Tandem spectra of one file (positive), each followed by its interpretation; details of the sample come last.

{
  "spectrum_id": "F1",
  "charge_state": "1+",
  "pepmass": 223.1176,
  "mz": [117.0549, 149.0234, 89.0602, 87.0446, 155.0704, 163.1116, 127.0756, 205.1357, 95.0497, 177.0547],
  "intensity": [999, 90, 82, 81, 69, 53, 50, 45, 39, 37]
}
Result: Ion C9H19O6+, likely [M+H]+ of C9H18O6; structure open. Eluted at 2.8 min.
Peak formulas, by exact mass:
  155.0704 C8H11O3+ (loss of CH8O3)
  127.0756 C7H11O2+ (loss of C2H8O4)
  117.0549 C5H9O3+
  89.0602 C4H9O2+
  87.0446 C4H7O2+

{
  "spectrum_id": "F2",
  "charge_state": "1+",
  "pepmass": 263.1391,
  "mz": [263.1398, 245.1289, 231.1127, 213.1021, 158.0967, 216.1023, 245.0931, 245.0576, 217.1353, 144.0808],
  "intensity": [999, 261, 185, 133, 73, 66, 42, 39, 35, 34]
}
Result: Ion formula C14H19N2O3+; adduct and structure open. Eluted at 2.9 min.
Peak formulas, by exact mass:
  263.1398 C14H19N2O3+ precursor
  245.1289 C14H17N2O2+ (loss of H2O)
  231.1127 C13H15N2O2+ (loss of CH4O)
  216.1023 C13H14NO2+ (loss of CH5NO)
  213.1021 C13H13N2O+ (loss of CH6O2)
  158.0967 C11H12N+
  144.0808 C10H10N+

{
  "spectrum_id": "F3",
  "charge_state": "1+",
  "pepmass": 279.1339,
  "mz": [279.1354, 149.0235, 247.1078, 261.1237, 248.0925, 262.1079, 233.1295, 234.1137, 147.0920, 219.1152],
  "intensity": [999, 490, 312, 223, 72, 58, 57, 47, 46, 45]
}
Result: Ion formula C14H19N2O4+; adduct and structure open. Eluted at 2.8 min.
Peak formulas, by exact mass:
  279.1354 C14H19N2O4+ precursor
  262.1079 C14H16NO4+ (loss of NH3)
  261.1237 C14H17N2O3+ (loss of H2O)
  248.0925 C13H14NO4+ (loss of CH5N)
  247.1078 C13H15N2O3+ (loss of CH4O)
  234.1137 C13H16NO3+ (loss of CH3NO)
  233.1295 C13H17N2O2+ (loss of CH2O2)
  149.0235 C8H5O3+
  147.0920 C9H11N2+

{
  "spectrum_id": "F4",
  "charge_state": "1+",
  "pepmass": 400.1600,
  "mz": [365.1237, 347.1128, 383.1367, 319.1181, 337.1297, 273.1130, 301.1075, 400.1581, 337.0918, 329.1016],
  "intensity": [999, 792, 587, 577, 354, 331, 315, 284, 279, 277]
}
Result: Ion C18H26NO9+, likely [M+NH4]+ of C18H22O9; structure open. Eluted at 2.8 min.
Peak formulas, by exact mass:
  400.1581 C18H26NO9+ precursor
  365.1237 C18H21O8+ (loss of H2O + NH3)
  347.1128 C18H19O7+ (loss of 2 H2O + NH3)
  337.1297 C17H21O7+ (loss of CH5NO2)
  337.0918 C16H17O8+ (loss of C2H9NO)
  329.1016 C18H17O6+ (loss of H9NO3)
  319.1181 C17H19O6+ (loss of CH7NO3)
  301.1075 C17H17O5+ (loss of CH9NO4)
  273.1130 C16H17O4+

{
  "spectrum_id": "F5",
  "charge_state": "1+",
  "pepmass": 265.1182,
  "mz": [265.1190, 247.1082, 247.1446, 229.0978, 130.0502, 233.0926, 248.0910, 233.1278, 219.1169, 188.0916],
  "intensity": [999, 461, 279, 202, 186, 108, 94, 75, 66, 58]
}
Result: Ion formula C13H17N2O4+; adduct and structure open. Eluted at 2.9 min.
Peak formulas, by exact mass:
  265.1190 C13H17N2O4+ precursor
  247.1082 C13H15N2O3+ (loss of H2O)
  233.0926 C12H13N2O3+ (loss of CH4O)
  229.0978 C13H13N2O2+ (loss of 2 H2O)
  188.0916 C8H14NO4+ (loss of C5H3N)
  130.0502 C5H8NO3+

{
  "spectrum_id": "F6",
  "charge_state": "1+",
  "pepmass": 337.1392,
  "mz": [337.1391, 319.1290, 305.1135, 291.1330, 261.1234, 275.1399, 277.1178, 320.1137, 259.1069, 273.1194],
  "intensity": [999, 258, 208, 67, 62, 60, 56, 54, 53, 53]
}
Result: Ion formula C16H21N2O6+; adduct and structure open. Eluted at 2.9 min.
Peak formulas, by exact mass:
  337.1391 C16H21N2O6+ precursor
  320.1137 C16H18NO6+ (loss of NH3)
  319.1290 C16H19N2O5+ (loss of H2O)
  305.1135 C15H17N2O5+ (loss of CH4O)
  277.1178 C14H17N2O4+ (loss of C2H4O2)
  275.1399 C15H19N2O3+ (loss of CH2O3)
  261.1234 C14H17N2O3+ (loss of C2H4O3)

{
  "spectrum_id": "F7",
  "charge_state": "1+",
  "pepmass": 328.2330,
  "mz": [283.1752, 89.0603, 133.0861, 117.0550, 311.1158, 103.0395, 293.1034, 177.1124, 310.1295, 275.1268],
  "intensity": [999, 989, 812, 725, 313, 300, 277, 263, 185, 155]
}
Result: Ion C14H34NO7+, likely [M+NH4]+ of C14H30O7; structure open. Likely class: Organooxygen compounds. Eluted at 2.9 min.
Peak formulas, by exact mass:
  283.1752 C12H27O7+ (loss of C2H7N)
  177.1124 C8H17O4+
  133.0861 C6H13O3+
  117.0550 C5H9O3+
  103.0395 C4H7O3+
  89.0603 C4H9O2+

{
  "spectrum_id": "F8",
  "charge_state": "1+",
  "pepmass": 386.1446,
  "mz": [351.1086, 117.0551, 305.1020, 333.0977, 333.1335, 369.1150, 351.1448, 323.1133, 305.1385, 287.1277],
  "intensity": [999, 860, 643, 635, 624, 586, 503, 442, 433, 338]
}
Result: Ion formula C17H24NO9+; adduct and structure open. Eluted at 2.8 min.
Peak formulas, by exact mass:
  351.1086 C17H19O8+ (loss of H2O + NH3)
  333.0977 C17H17O7+ (loss of 2 H2O + NH3)
  323.1133 C16H19O7+ (loss of CH5NO2)
  305.1020 C16H17O6+ (loss of CH7NO3)
  117.0551 C5H9O3+

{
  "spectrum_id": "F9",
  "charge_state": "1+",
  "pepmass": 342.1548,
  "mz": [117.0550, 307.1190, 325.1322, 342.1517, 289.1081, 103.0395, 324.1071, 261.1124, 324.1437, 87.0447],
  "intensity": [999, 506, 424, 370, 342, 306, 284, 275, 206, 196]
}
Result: Ion formula C16H24NO7+; adduct and structure open. Eluted at 2.9 min.
Peak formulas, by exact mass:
  342.1517 C16H24NO7+ precursor
  324.1437 C16H22NO6+ (loss of H2O)
  307.1190 C16H19O6+ (loss of H2O + NH3)
  289.1081 C16H17O5+ (loss of 2 H2O + NH3)
  261.1124 C15H17O4+ (loss of CH7NO3)
  117.0550 C5H9O3+
  103.0395 C4H7O3+
  87.0447 C4H7O2+

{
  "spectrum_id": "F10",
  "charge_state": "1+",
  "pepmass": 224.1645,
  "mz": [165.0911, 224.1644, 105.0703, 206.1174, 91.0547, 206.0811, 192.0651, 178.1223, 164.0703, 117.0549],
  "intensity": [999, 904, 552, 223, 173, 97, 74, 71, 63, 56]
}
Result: Ion formula C13H22NO2+; adduct and structure open. Eluted at 2.9 min.
Peak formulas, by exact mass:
  224.1644 C13H22NO2+ precursor
  178.1223 C11H16NO+ (loss of C2H6O)
  165.0911 C10H13O2+ (loss of C3H9N)
  105.0703 C8H9+
  91.0547 C7H7+

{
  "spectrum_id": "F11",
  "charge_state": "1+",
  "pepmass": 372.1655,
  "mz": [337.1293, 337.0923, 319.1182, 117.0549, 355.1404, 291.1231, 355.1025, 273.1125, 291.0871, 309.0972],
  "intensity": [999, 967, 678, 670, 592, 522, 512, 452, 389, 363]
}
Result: Ion C17H26NO8+, likely [M+NH4]+ of C17H22O8; structure open. Eluted at 2.7 min.
Peak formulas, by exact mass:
  355.1404 C17H23O8+ (loss of NH3)
  337.1293 C17H21O7+ (loss of H2O + NH3)
  319.1182 C17H19O6+ (loss of 2 H2O + NH3)
  309.0972 C15H17O7+ (loss of C2H9NO)
  291.1231 C16H19O5+ (loss of CH7NO3)
  291.0871 C15H15O6+ (loss of C2H11NO2)
  273.1125 C16H17O4+ (loss of CH9NO4)
  117.0549 C5H9O3+

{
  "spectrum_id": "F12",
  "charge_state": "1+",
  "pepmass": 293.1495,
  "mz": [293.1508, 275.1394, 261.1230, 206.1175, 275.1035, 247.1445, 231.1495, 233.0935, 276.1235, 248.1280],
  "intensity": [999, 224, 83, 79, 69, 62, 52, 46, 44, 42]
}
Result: Ion formula C15H21N2O4+; adduct and structure open. Eluted at 2.8 min.
Peak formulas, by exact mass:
  293.1508 C15H21N2O4+ precursor
  276.1235 C15H18NO4+ (loss of NH3)
  275.1394 C15H19N2O3+ (loss of H2O)
  261.1230 C14H17N2O3+ (loss of CH4O)
  248.1280 C14H18NO3+ (loss of CH3NO)
  247.1445 C14H19N2O2+ (loss of CH2O2)
  233.0935 C12H13N2O3+ (loss of C3H8O)
  231.1495 C14H19N2O+ (loss of CH2O3)
  206.1175 C12H16NO2+ (loss of C3H5NO2)

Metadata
MS platform: Q Exactive
Study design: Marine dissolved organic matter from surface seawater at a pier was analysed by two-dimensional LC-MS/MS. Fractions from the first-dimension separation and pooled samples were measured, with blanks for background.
Preparation in this study: Solid-phase extraction (PPL) of seawater DOM; 2D-LC with first-dimension fractionation, then reversed-phase LC-MS/MS on Q Exactive, acidic and basic conditions.
Method: acidic mobile phase
Run type: pooled QC
Study: 2D-DOM I
Keywords: DOM, Metabolomics, Non-targted Metabolomics
Repository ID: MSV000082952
